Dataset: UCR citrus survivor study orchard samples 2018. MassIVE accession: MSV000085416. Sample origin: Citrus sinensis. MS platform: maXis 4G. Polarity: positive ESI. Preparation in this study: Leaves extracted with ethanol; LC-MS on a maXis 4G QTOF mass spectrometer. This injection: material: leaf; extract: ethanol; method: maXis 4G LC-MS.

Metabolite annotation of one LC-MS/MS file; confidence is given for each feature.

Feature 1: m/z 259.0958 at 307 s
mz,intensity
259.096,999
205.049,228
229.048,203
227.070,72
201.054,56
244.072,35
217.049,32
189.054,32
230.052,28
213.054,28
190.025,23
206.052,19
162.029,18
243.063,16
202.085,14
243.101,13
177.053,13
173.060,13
Ion formula C15H15O4+; adduct and structure open. Estimated probability 1.00.
Fragment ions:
  259.096 = C15H15O4+ precursor
  244.072 = C14H12O4+•
  243.063 = C14H11O4+ (loss of CH4)
  229.048 = C13H9O4+ (loss of C2H6)
  227.070 = C14H11O3+ (loss of CH4O)
  217.049 = C12H9O4+ (loss of C3H6)
  213.054 = C13H9O3+ (loss of C2H6O)
  205.049 = C11H9O4+ (loss of C4H6)
  201.054 = C12H9O3+ (loss of C3H6O)
  190.025 = C10H6O4+•
  189.054 = C11H9O3+ (loss of C4H6O)
  177.053 = C10H9O3+ (loss of C5H6O)
  173.060 = C11H9O2+ (loss of C4H6O2)

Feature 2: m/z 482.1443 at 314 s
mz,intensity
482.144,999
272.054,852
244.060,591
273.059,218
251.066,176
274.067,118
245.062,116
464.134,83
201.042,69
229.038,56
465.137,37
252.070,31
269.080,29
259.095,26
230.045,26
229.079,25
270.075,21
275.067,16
C25H24NO9+; most likely C25H23NO9 as [M+H]+. No structure assigned. Estimated probability 0.94.
Fragment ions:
  482.144 = C25H24NO9+ precursor
  464.134 = C25H22NO8+ (loss of H2O)
  274.067 = C11H14O8+•
  272.054 = C14H10NO5+
  244.060 = C13H10NO4+

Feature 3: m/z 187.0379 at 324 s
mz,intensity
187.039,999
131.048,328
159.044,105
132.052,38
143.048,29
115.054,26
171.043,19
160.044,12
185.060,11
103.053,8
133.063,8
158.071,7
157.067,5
Ion formula C11H7O3+; adduct and structure open. Likely class: Coumarins and derivatives. Estimated probability 0.99.
Fragment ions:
  187.039 = C11H7O3+ precursor
  159.044 = C10H7O2+ (loss of CO)
  143.048 = C10H7O+ (loss of CO2)
  131.048 = C9H7O+ (loss of C2O2)
  115.054 = C9H7+ (loss of C2O3)

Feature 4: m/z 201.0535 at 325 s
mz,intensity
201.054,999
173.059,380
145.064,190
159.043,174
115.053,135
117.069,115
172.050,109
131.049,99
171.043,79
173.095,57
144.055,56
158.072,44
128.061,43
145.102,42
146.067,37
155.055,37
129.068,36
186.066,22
Ion formula C12H9O3+; adduct and structure open. Estimated probability 0.92.
Fragment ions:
  201.054 = C12H9O3+ precursor
  173.059 = C11H9O2+ (loss of CO)
  171.043 = C11H7O2+ (loss of CH2O)
  159.043 = C10H7O2+ (loss of C2H2O)
  145.064 = C10H9O+ (loss of C2O2)
  131.049 = C9H7O+ (loss of C3H2O2)
  129.068 = C10H9+ (loss of C2O3)
  128.061 = C10H8+•
  117.069 = C9H9+ (loss of C3O3)
  115.053 = C9H7+ (loss of C3H2O3)

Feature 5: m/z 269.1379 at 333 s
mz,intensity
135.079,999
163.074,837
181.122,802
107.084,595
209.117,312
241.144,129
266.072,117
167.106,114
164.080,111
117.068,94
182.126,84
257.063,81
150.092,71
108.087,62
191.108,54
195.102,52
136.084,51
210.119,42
Ion formula C14H21O5+; adduct and structure open. Estimated probability 1.00.
Fragment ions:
  181.122 = C11H17O2+ (loss of C3H4O3)
  167.106 = C10H15O2+ (loss of C4H6O3)
  163.074 = C10H11O2+ (loss of C4H10O3)
  135.079 = C9H11O+ (loss of C5H10O4)
  107.084 = C8H11+ (loss of C6H10O5)

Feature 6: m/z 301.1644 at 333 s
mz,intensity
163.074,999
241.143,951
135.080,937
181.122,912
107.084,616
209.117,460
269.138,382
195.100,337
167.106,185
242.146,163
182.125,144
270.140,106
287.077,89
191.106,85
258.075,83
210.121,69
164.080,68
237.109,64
C15H25O6+; most likely C15H24O6 as [M+H]+. No structure assigned. Estimated probability 0.97.
Fragment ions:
  269.138 = C14H21O5+ (loss of CH4O)
  241.143 = C13H21O4+ (loss of C2H4O2)
  195.100 = C11H15O3+ (loss of C4H10O3)
  191.106 = C12H15O2+ (loss of C3H10O4)
  181.122 = C11H17O2+ (loss of C4H8O4)
  167.106 = C10H15O2+ (loss of C5H10O4)
  163.074 = C10H11O2+ (loss of C5H14O4)
  135.080 = C9H11O+ (loss of C6H14O5)
  107.084 = C8H11+ (loss of C7H14O6)

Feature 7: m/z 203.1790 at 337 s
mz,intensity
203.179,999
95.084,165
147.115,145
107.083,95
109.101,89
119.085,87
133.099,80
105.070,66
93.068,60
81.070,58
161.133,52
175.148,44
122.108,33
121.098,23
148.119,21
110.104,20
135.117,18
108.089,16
Ion formula C15H23+; adduct and structure open. Estimated probability 1.00.
Fragment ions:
  203.179 = C15H23+ precursor
  175.148 = C13H19+ (loss of C2H4)
  147.115 = C11H15+ (loss of C4H8)
  119.085 = C9H11+ (loss of C6H12)
  109.101 = C8H13+ (loss of C7H10)
  105.070 = C8H9+ (loss of C7H14)
  95.084 = C7H11+ (loss of C8H12)
  81.070 = C6H9+ (loss of C9H14)

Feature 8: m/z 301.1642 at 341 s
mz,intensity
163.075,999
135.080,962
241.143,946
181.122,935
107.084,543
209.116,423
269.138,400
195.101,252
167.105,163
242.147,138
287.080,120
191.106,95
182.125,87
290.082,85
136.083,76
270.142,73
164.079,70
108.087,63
C15H25O6+; most likely C15H24O6 as [M+H]+. No structure assigned. Estimated probability 0.97.
Fragment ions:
  269.138 = C14H21O5+ (loss of CH4O)
  241.143 = C13H21O4+ (loss of C2H4O2)
  209.116 = C12H17O3+ (loss of C3H8O3)
  195.101 = C11H15O3+ (loss of C4H10O3)
  191.106 = C12H15O2+ (loss of C3H10O4)
  181.122 = C11H17O2+ (loss of C4H8O4)
  167.105 = C10H15O2+ (loss of C5H10O4)
  163.075 = C10H11O2+ (loss of C5H14O4)
  135.080 = C9H11O+ (loss of C6H14O5)
  107.084 = C8H11+ (loss of C7H14O6)

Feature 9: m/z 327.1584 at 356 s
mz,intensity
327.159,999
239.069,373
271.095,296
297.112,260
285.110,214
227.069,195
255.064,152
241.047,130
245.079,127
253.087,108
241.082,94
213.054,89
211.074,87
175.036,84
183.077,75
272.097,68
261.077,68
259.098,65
C20H23O4+; most likely C20H22O4 as [M+H]+. No structure assigned. Estimated probability 0.96.
Fragment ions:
  297.112 = C18H17O4+ (loss of C2H6)
  285.110 = C17H17O4+ (loss of C3H6)
  271.095 = C16H15O4+ (loss of C4H8)
  255.064 = C15H11O4+ (loss of C5H12)
  245.079 = C14H13O4+ (loss of C6H10)
  239.069 = C15H11O3+ (loss of C5H12O)
  227.069 = C14H11O3+ (loss of C6H12O)
  213.054 = C13H9O3+ (loss of C7H14O)
  211.074 = C14H11O2+ (loss of C6H12O2)
Possible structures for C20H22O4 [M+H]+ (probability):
  Dentatin, C=CC(C)(C)c1c2c(c(OC)c3ccc(=O)oc13)C=CC(C)(C)O2 (0.29)
  C=CC(C)(C)c1c(OC)c2c(c3ccc(=O)oc13)OC(C)(C)C=C2 (0.17)
  other (0.54)

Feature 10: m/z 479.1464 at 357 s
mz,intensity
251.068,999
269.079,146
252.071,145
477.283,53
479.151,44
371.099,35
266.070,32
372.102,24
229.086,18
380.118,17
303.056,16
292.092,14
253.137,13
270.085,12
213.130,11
Ion formula C28H24NaO6+; adduct and structure open. Likely class: Coumarins and derivatives. Estimated probability 0.99.
Fragment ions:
  269.079 = C16H13O4+
  251.068 = C14H12NaO3+

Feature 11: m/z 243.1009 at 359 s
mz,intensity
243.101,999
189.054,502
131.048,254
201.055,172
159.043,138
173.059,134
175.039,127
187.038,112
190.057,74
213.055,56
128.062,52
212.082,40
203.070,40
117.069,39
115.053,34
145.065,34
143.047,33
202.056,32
Ion formula C15H15O3+; adduct and structure open. Estimated probability 1.00.
Fragment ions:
  243.101 = C15H15O3+ precursor
  203.070 = C12H11O3+ (loss of C3H4)
  189.054 = C11H9O3+ (loss of C4H6)
  187.038 = C11H7O3+ (loss of C4H8)
  175.039 = C10H7O3+ (loss of C5H8)
  173.059 = C11H9O2+ (loss of C4H6O)
  159.043 = C10H7O2+ (loss of C5H8O)
  131.048 = C9H7O+ (loss of C6H8O2)
  128.062 = C10H8+•
  117.069 = C9H9+ (loss of C6H6O3)
  115.053 = C9H7+ (loss of C6H8O3)

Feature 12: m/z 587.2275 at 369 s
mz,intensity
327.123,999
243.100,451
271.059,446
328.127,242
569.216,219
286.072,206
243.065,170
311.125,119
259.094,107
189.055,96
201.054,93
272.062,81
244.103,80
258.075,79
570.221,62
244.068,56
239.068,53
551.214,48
No confident match or formula.

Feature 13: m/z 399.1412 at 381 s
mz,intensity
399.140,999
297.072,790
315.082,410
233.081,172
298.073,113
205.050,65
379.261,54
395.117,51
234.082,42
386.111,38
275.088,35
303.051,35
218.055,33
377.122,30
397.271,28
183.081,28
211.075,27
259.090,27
C20H24NaO7+; most likely C20H24O7 as [M+Na]+. No structure assigned. Estimated probability 0.94.
Fragment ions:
  399.140 = C20H24NaO7+ precursor
  315.082 = C15H16NaO6+ (loss of C5H8O)
  297.072 = C15H14NaO5+ (loss of C5H10O2)
  275.088 = C13H16NaO5+ (loss of C7H8O2)
  233.081 = C13H13O4+ (loss of C7H11NaO3)

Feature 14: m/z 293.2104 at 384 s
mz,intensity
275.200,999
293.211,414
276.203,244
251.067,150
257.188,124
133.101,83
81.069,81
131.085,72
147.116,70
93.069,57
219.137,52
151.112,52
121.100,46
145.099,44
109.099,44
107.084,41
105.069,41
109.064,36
C18H29O3+; most likely C18H28O3 as [M+H]+. No structure assigned. Estimated probability 0.82.
Fragment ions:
  293.211 = C18H29O3+ precursor
  275.200 = C18H27O2+ (loss of H2O)
  257.188 = C18H25O+ (loss of 2 H2O)
  219.137 = C14H19O2+ (loss of C4H10O)
  151.112 = C10H15O+ (loss of C8H14O2)
  147.116 = C11H15+ (loss of C7H14O3)
  133.101 = C10H13+ (loss of C8H16O3)
  131.085 = C10H11+ (loss of C8H18O3)
  121.100 = C9H13+ (loss of C9H16O3)
  107.084 = C8H11+ (loss of C10H18O3)
  105.069 = C8H9+ (loss of C10H20O3)
  93.069 = C7H9+
  81.069 = C6H9+
Possible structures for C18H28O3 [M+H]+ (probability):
  10-OPDA, CCC=CCC1C=CC(=O)C1CCCCCCCC(=O)O (0.11)
  8-[3-oxo-2-[(E)-pent-2-enyl]cyclopenten-1-yl]octanoic acid, CCC=CCC1=C(CCCCCCCC(=O)O)CCC1=O (0.11)
  other (0.78)

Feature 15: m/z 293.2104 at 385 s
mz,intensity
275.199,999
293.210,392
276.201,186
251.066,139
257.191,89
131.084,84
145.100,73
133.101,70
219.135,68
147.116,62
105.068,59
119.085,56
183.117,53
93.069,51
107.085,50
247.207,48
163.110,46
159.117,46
C18H29O3+; most likely C18H28O3 as [M+H]+. No structure assigned. Estimated probability 0.82.
Fragment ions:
  293.210 = C18H29O3+ precursor
  275.199 = C18H27O2+ (loss of H2O)
  163.110 = C11H15O+ (loss of C7H14O2)
  147.116 = C11H15+ (loss of C7H14O3)
  145.100 = C11H13+ (loss of C7H16O3)
  133.101 = C10H13+ (loss of C8H16O3)
  131.084 = C10H11+ (loss of C8H18O3)
  119.085 = C9H11+ (loss of C9H18O3)
  107.085 = C8H11+ (loss of C10H18O3)
  105.068 = C8H9+ (loss of C10H20O3)
  93.069 = C7H9+
Possible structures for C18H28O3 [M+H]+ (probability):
  10-OPDA, CCC=CCC1C=CC(=O)C1CCCCCCCC(=O)O (0.11)
  8-[3-oxo-2-[(E)-pent-2-enyl]cyclopenten-1-yl]octanoic acid, CCC=CCC1=C(CCCCCCCC(=O)O)CCC1=O (0.11)
  other (0.78)

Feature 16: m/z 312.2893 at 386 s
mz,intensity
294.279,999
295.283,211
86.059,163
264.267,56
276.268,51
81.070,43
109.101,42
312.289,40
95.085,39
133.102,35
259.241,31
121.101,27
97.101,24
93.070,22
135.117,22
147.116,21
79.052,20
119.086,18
Ion formula C19H38NO2+; adduct and structure open. Estimated probability 1.00.
Fragment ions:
  312.289 = C19H38NO2+ precursor
  294.279 = C19H36NO+ (loss of H2O)
  276.268 = C19H34N+ (loss of 2 H2O)
  264.267 = C18H34N+ (loss of CH4O2)
  109.101 = C8H13+
  86.059 = C4H8NO+
  81.070 = C6H9+

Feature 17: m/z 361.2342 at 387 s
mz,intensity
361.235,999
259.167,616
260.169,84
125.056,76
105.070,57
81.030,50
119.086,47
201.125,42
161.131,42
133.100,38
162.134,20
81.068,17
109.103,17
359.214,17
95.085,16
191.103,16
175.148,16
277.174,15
C20H34NaO4+; most likely C20H34O4 as [M+Na]+. No structure assigned. Estimated probability 0.96.
Fragment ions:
  361.235 = C20H34NaO4+ precursor
  259.167 = C17H23O2+ (loss of C3H11NaO2)
  161.131 = C12H17+
  133.100 = C10H13+
  125.056 = C5H10NaO2+
  119.086 = C9H11+
  105.070 = C8H9+
  81.030 = C3H6NaO+

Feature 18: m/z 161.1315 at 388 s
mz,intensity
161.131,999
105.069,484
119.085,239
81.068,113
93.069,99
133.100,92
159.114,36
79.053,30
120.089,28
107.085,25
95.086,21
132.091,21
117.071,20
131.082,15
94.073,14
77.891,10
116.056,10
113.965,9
Ion formula C12H17+; adduct and structure open. Estimated probability 1.00.
Fragment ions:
  161.131 = C12H17+ precursor
  133.100 = C10H13+ (loss of C2H4)
  119.085 = C9H11+ (loss of C3H6)
  107.085 = C8H11+ (loss of C4H6)
  105.069 = C8H9+ (loss of C4H8)
  93.069 = C7H9+ (loss of C5H8)
  79.053 = C6H7+ (loss of C6H10)
Possible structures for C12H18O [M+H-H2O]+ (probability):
  1-ethenyl-2-methyl-5-prop-1-en-2-ylcyclohex-2-en-1-ol, C=CC1(O)CC(C(=C)C)CC=C1C (0.06)
  CC1(C)C2CC=C(C3(O)CC3)C1C2 (0.06)
  3-(6,6-dimethyl-2-bicyclo[3.1.1]hept-2-enyl)prop-2-en-1-ol, CC1(C)C2CC=C(C=CCO)C1C2 (0.04)
  4,7-dimethyl-2,3,4,4a,5,6-hexahydronaphthalen-2-ol, CC1=CC2=CC(O)CC(C)C2CC1 (0.03)
  other (0.81)

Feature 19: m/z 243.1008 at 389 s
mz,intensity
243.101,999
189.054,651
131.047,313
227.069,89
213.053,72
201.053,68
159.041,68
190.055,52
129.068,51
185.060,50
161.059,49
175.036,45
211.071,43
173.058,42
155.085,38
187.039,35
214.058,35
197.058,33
Ion formula C15H15O3+; adduct and structure open. Likely class: Coumarins and derivatives. Estimated probability 1.00.
Fragment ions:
  243.101 = C15H15O3+ precursor
  227.069 = C14H11O3+ (loss of CH4)
  213.053 = C13H9O3+ (loss of C2H6)
  201.053 = C12H9O3+ (loss of C3H6)
  197.058 = C13H9O2+ (loss of C2H6O)
  189.054 = C11H9O3+ (loss of C4H6)
  187.039 = C11H7O3+ (loss of C4H8)
  173.058 = C11H9O2+ (loss of C4H6O)
  161.059 = C10H9O2+ (loss of C5H6O)
  155.085 = C12H11+ (loss of C3H4O3)
  129.068 = C10H9+ (loss of C5H6O3)

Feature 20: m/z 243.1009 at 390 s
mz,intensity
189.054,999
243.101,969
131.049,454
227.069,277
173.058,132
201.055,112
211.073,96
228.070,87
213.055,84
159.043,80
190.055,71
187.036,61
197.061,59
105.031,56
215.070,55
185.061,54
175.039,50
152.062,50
Ion formula C15H15O3+; adduct and structure open. Estimated probability 1.00.
Fragment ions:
  243.101 = C15H15O3+ precursor
  227.069 = C14H11O3+ (loss of CH4)
  215.070 = C13H11O3+ (loss of C2H4)
  189.054 = C11H9O3+ (loss of C4H6)
  175.039 = C10H7O3+ (loss of C5H8)
  173.058 = C11H9O2+ (loss of C4H6O)
  159.043 = C10H7O2+ (loss of C5H8O)
  131.049 = C9H7O+ (loss of C6H8O2)

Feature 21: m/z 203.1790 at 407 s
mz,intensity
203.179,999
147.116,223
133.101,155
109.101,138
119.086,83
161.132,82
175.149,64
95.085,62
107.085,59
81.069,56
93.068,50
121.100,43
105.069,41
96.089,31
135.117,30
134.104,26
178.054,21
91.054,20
Ion formula C15H23+; adduct and structure open. Estimated probability 1.00.
Fragment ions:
  203.179 = C15H23+ precursor
  161.132 = C12H17+ (loss of C3H6)
  147.116 = C11H15+ (loss of C4H8)
  135.117 = C10H15+ (loss of C5H8)
  133.101 = C10H13+ (loss of C5H10)
  121.100 = C9H13+ (loss of C6H10)
  119.086 = C9H11+ (loss of C6H12)
  109.101 = C8H13+ (loss of C7H10)
  107.085 = C8H11+ (loss of C7H12)
  105.069 = C8H9+ (loss of C7H14)
  95.085 = C7H11+ (loss of C8H12)
  91.054 = C7H7+ (loss of C8H16)
  81.069 = C6H9+ (loss of C9H14)

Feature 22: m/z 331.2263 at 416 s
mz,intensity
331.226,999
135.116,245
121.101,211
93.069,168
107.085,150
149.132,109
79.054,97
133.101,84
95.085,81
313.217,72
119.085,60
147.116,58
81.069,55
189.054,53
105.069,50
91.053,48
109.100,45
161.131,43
Ion formula C21H31O3+; adduct and structure open. Estimated probability 1.00.
Fragment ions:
  331.226 = C21H31O3+ precursor
  189.054 = C11H9O3+ (loss of C10H22)
  161.131 = C12H17+ (loss of C9H14O3)
  149.132 = C11H17+ (loss of C10H14O3)
  147.116 = C11H15+ (loss of C10H16O3)
  135.116 = C10H15+ (loss of C11H16O3)
  133.101 = C10H13+ (loss of C11H18O3)
  121.101 = C9H13+
  119.085 = C9H11+
  109.100 = C8H13+
  107.085 = C8H11+
  105.069 = C8H9+
  95.085 = C7H11+
  93.069 = C7H9+
  91.053 = C7H7+
  81.069 = C6H9+
  79.054 = C6H7+

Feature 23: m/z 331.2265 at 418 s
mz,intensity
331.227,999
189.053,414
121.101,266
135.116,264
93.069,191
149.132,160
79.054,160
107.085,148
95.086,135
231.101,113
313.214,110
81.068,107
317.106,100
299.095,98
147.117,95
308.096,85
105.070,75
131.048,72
Ion formula C21H31O3+; adduct and structure open. Estimated probability 1.00.
Fragment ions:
  331.227 = C21H31O3+ precursor
  313.214 = C21H29O2+ (loss of H2O)
  231.101 = C14H15O3+ (loss of C7H16)
  189.053 = C11H9O3+ (loss of C10H22)
  149.132 = C11H17+ (loss of C10H14O3)
  135.116 = C10H15+ (loss of C11H16O3)
  121.101 = C9H13+
  107.085 = C8H11+
  105.070 = C8H9+
  95.086 = C7H11+
  93.069 = C7H9+
  79.054 = C6H7+

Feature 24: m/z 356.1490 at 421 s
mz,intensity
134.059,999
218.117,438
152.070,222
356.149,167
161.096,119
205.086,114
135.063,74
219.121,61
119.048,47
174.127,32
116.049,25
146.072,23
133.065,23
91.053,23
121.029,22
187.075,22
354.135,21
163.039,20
C20H22NO5+; most likely C20H21NO5 as [M+H]+. No structure assigned. Estimated probability 0.93.
Fragment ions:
  356.149 = C20H22NO5+ precursor
  218.117 = C13H16NO2+ (loss of C7H6O3)
  205.086 = C12H13O3+ (loss of C8H9NO2)
  161.096 = C11H13O+ (loss of C9H9NO4)
  152.070 = C8H10NO2+
  134.059 = C8H8NO+
  119.048 = C8H7O+

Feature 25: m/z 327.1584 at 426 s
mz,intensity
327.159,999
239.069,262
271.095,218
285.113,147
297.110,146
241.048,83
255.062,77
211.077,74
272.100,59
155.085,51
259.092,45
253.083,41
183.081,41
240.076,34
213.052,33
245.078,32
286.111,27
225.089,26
C20H23O4+; most likely C20H22O4 as [M+H]+. No structure assigned. Estimated probability 0.97.
Fragment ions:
  327.159 = C20H23O4+ precursor
  297.110 = C18H17O4+ (loss of C2H6)
  271.095 = C16H15O4+ (loss of C4H8)
  241.048 = C14H9O4+ (loss of C6H14)
  240.076 = C15H12O3+•
  239.069 = C15H11O3+ (loss of C5H12O)
  225.089 = C15H13O2+ (loss of C5H10O2)
  155.085 = C12H11+ (loss of C8H12O4)
Possible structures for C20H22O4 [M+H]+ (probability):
  Dentatin, C=CC(C)(C)c1c2c(c(OC)c3ccc(=O)oc13)C=CC(C)(C)O2 (0.29)
  C=CC(C)(C)c1c(OC)c2c(c3ccc(=O)oc13)OC(C)(C)C=C2 (0.17)
  other (0.54)

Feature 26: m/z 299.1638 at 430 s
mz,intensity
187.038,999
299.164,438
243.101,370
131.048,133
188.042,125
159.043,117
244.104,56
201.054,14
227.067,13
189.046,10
Ion formula C19H23O3+; adduct and structure open. Estimated probability 1.00.
Fragment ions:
  299.164 = C19H23O3+ precursor
  243.101 = C15H15O3+ (loss of C4H8)
  187.038 = C11H7O3+ (loss of C8H16)
  159.043 = C10H7O2+ (loss of C9H16O)
  131.048 = C9H7O+ (loss of C10H16O2)

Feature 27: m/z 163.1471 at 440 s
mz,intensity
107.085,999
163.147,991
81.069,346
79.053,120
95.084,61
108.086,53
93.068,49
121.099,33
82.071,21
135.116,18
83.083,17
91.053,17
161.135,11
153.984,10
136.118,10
Ion formula C12H19+; adduct and structure open. Estimated probability 1.00.
Fragment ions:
  163.147 = C12H19+ precursor
  107.085 = C8H11+ (loss of C4H8)
  95.084 = C7H11+ (loss of C5H8)
  81.069 = C6H9+ (loss of C6H10)
  79.053 = C6H7+ (loss of C6H12)

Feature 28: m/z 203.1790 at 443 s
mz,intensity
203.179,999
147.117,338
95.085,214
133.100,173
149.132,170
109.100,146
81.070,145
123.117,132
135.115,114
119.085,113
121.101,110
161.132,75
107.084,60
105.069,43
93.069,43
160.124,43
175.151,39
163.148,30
Ion formula C15H23+; adduct and structure open. Estimated probability 1.00.
Fragment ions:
  203.179 = C15H23+ precursor
  163.148 = C12H19+ (loss of C3H4)
  161.132 = C12H17+ (loss of C3H6)
  160.124 = C12H16+•
  149.132 = C11H17+ (loss of C4H6)
  147.117 = C11H15+ (loss of C4H8)
  135.115 = C10H15+ (loss of C5H8)
  123.117 = C9H15+ (loss of C6H8)
  121.101 = C9H13+ (loss of C6H10)
  119.085 = C9H11+ (loss of C6H12)
  109.100 = C8H13+ (loss of C7H10)
  105.069 = C8H9+ (loss of C7H14)
  95.085 = C7H11+ (loss of C8H12)
  93.069 = C7H9+ (loss of C8H14)
  81.070 = C6H9+ (loss of C9H14)

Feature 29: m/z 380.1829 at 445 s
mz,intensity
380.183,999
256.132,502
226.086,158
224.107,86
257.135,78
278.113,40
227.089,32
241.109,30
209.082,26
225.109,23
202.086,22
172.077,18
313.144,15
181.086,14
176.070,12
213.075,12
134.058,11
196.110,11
C21H27NNaO4+; most likely C21H27NO4 as [M+Na]+. No structure assigned. Likely class: Quinolines and derivatives. Estimated probability 0.94.
Fragment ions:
  380.183 = C21H27NNaO4+ precursor
  278.113 = C16H17NNaO2+ (loss of C5H10O2)
  256.132 = C16H18NO2+ (loss of C5H9NaO2)
  226.086 = C14H12NO2+ (loss of C7H15NaO2)
  224.107 = C15H14NO+ (loss of C6H13NaO3)
  202.086 = C12H12NO2+ (loss of C9H15NaO2)
